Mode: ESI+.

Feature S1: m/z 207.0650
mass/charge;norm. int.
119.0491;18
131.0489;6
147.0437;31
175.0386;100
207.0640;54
Fragments: 175.0386 C10H7O3+, 147.0437 C9H7O2+, 131.0489 C9H7O+, 119.0491 C8H7O+. The ion is C11H11O4+. Likely class: Cinnamic acids and derivatives. Possibly formed in the source. (p = 1.00). Retention 2.8 min.

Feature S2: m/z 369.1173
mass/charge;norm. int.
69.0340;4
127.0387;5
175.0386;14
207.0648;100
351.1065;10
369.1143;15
Assigned ions: 207.0648 C11H11O4+, 175.0386 C10H7O3+. The ion is C17H21O9+. Likely class: Cinnamic acids and derivatives. (p = 1.00). Retention 2.8 min.

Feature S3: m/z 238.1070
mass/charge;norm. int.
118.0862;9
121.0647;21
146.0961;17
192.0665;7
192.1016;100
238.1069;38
Ion C12H16NO4+, likely [M+H]+ of C12H15NO4; structure open. (p = 0.95). Retention 1.6 min.
Ranked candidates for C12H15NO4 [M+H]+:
  1-carboxyethylphenylalanine, CC(NC(Cc1ccccc1)C(=O)O)C(=O)O (0.30)
  none of these (0.70)

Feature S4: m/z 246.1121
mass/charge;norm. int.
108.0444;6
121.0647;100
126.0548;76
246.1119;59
Best ion formula, uncertain: C14H16NO3+. (p = 0.83). Retention 1.9 min.

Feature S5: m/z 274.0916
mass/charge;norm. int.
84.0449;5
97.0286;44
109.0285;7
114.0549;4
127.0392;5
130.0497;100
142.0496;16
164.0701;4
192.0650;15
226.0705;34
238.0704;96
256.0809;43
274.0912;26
The ion is C11H16NO7+. Likely class: Carboxylic acids and derivatives. (p = 0.99). Retention 1.0 min.
Ranked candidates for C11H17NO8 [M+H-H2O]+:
  N-Fructosyl pyroglutamate, O=C(O)C1CCC(=O)N1CC1(O)OC(CO)C(O)C1O (0.12)
  O=C(O)C1CCC(=O)N1CC1(O)OCC(O)C(O)C1O (0.07)
  O=C(CN1C(=O)CCC1C(=O)O)C(O)C(O)C(O)CO (0.04)
  none of these (0.77)

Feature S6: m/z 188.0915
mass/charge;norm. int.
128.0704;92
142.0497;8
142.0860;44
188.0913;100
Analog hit: a known compound | CC(=O)OCC(NC(C)C(=O)O)C(=O)O | [M+H]+ | delta -31.9898 | -O2. Formula C8H13NO4, [M+H]+. The formula is firmer than the structure. Retention 1.0 min.

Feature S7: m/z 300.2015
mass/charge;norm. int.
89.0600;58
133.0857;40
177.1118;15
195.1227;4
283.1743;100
C12H26O7, seen as [M+NH4]+; assigned to Hexaethylene glycol, OCCOCCOCCOCCOCCOCCO. (p = 0.94). Retention 2.5 min.
Ranked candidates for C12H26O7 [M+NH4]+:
  Hexaethylene glycol, OCCOCCOCCOCCOCCOCCO (0.94)
  none of these (0.06)

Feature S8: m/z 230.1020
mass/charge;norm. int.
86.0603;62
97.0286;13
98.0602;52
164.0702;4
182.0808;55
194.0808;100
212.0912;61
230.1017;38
Fragment formulas: 194.0808 C10H12NO3+, 86.0603 C4H8NO+. The ion is C10H16NO5+. (p = 1.00). Retention 1.3 min.
Ranked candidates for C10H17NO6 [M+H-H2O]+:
  1-[(2,3,4,5-tetrahydroxyoxan-2-yl)methyl]pyrrolidin-2-one, O=C1CCCN1CC1(O)OCC(O)C(O)C1O (0.21)
  O=C1CCCN1CC1(O)OC(CO)C(O)C1O (in silico) (0.08)
  none of these (0.71)

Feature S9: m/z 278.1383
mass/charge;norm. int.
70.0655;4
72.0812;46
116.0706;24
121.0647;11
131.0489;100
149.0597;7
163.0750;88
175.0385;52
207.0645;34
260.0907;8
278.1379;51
Peaks explained: 163.0750 C10H11O2+, 131.0489 C9H7O+. The ion is C15H20NO4+. Likely class: Carboxylic acids and derivatives. (p = 1.00). Retention 2.7 min.

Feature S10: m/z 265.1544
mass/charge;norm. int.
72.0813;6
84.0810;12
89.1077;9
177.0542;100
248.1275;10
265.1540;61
C14H20N2O3, seen as [M+H]+. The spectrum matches Feruloylputrescine, COc1cc(C=CC(=O)NCCCCN)ccc1O (MSI level 2). Class: Cinnamic acids and derivatives. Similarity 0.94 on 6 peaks. Retention 2.5 min.

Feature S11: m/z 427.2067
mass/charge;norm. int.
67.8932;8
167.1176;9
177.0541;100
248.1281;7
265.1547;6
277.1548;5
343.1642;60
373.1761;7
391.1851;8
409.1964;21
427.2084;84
Ion C20H31N2O8+, likely [M+H]+ of C20H30N2O8; structure open. (p = 0.97). Retention 2.5 min.
Ranked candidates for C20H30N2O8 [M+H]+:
  COc1cc(C=CC(=O)NCCCCNCC(=O)C(O)C(O)C(O)CO)ccc1O (in silico) (0.22)
  none of these (0.78)

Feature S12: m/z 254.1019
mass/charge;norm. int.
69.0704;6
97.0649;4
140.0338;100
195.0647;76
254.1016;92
Peaks explained: 195.0647 C10H11O4+, 140.0338 C6H6NO3+. Ion C12H16NO5+, likely [M+H]+ of C12H15NO5; structure open. (p = 0.84). Retention 1.9 min.

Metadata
Sample origin: Solanum cladotrichum
Mass spectrometer: Q Exactive Plus
Preparation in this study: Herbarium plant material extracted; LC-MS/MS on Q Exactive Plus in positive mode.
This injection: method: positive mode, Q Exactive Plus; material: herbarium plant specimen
Data set: RFA Herbarium Solanum samples 2018
